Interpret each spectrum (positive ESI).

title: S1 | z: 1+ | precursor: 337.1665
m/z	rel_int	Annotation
337.1658	999	precursor
212.1183	415	C13H14N3+
183.0919	153	C12H11N2+
70.0658	109	C4H8N+
264.1495	83	C17H18N3+ loss of C2H3NO2
156.0810	73	C11H10N+
268.1079	70	C15H14N3O2+ loss of C4H7N
246.1112	43	C12H14N4O2+•
195.0917	40	C13H11N2+
309.1707	33	C18H21N4O+ loss of CO
184.0995	31
197.1076	30	C13H13N2+
84.9602	27
217.1083	26	C11H13N4O+
185.1072	24	C12H13N2+
245.1033	21	C12H13N4O2+ loss of C7H8
74.0971	19	C4H12N+
314.1112	18
320.1401	16
223.0864	16
224.1177	15
319.1543	13
Annotation: Ion C19H21N4O2+, likely [M+H]+ of C19H20N4O2; structure open. Class: Carboxylic acids and derivatives. tR 1.6 min.
Candidates for C19H20N4O2 [M+H]+, with the chance of each: 0.11 O=C1C2Cc3[nH]cnc3C(Cc3ccccc3)N2C(=O)C2CCCN12 (in silico) | 0.04 O=C1NC(Cc2ncn3c2CCc2ccccc2-3)C(=O)N2CCCC12 (in silico) | 0.85 not listed

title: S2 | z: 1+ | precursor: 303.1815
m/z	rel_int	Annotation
303.1814	999	precursor
70.0658	146	C4H8N+
178.1339	143	C10H16N3+
135.0918	109	C8H11N2+
257.1761	82	C15H21N4+ loss of CH2O2
123.0919	67	C7H11N2+
285.1710	65	C16H21N4O+ loss of H2O
189.1023	56	C11H13N2O+
153.1023	53	C8H13N2O+
161.1075	40	C10H13N2+
188.1182	34	C11H14N3+
151.0866	31	C8H11N2O+
110.0842	29
165.1021	16	C9H13N2O+
206.1284	15	C11H16N3O+ loss of C5H7NO
111.0920	13	C6H11N2+
240.1500	12	C15H18N3+ loss of CH5NO2
163.0870	11	C9H11N2O+
207.9639	9
137.1071	9	C8H13N2+
149.1076	9	C9H13N2+
164.0944	7
Annotation: Composition C16H23N4O2+; not identified further. tR 1.6 min.

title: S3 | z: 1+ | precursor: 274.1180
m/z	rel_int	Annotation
120.0810	999	C8H10N+
229.0970	508	C13H13N2O2+ loss of CH3NO
257.0922	280	C14H13N2O3+ loss of NH3
184.0759	250	C12H10NO+ loss of C2H6N2O2
84.0449	239	C4H6NO+
274.1156	201
91.0546	193	C7H7+
212.0707	102	C13H10NO2+ loss of CH6N2O
256.1087	82	C14H14N3O2+ loss of H2O
190.0498	80	C10H8NO3+ loss of C4H8N2
201.1024	80	C12H13N2O+ loss of C2H3NO2
127.0504	68	C5H7N2O2+
239.0800	65
156.0812	55	C11H10N+
162.0543	48	C9H8NO2+
228.1136	47	C13H14N3O+ loss of CH2O2
186.1102	47
229.1205	45
205.0691	45
187.0594	44
130.0652	44	C9H8N+
246.0218	44
Annotation: Level 4: C14H15N3O3 | [M+H]+. tR 1.6 min.

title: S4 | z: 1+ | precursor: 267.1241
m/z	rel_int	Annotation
267.1240	999	precursor
173.0823	412	C9H9N4+ loss of C6H6O
191.0928	100	C9H11N4O+ loss of C6H4
146.0713	57	C8H8N3+
174.0901	51	C9H10N4+•
132.0559	48	C7H6N3+
105.0451	24	C6H5N2+
130.0653	11
109.0400	10
187.0171	10
195.0215	10
Annotation: Ion C15H15N4O+, likely [M+H]+ of C15H14N4O; structure open. tR 1.6 min.

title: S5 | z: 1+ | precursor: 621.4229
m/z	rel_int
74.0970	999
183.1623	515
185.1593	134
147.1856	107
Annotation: No annotation. tR 1.6 min.

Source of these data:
Sample origin: Bacillus subtilis
Study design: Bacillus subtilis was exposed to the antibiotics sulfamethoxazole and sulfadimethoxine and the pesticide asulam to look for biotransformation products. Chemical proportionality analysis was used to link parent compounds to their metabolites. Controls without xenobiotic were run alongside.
This injection: treatment: untreated control
Title: ChemProp2-Xenobiotic Metabolism
Keywords: xenobiotic, sulfamethoxazole, sulfadimethoxine, asulam
Repository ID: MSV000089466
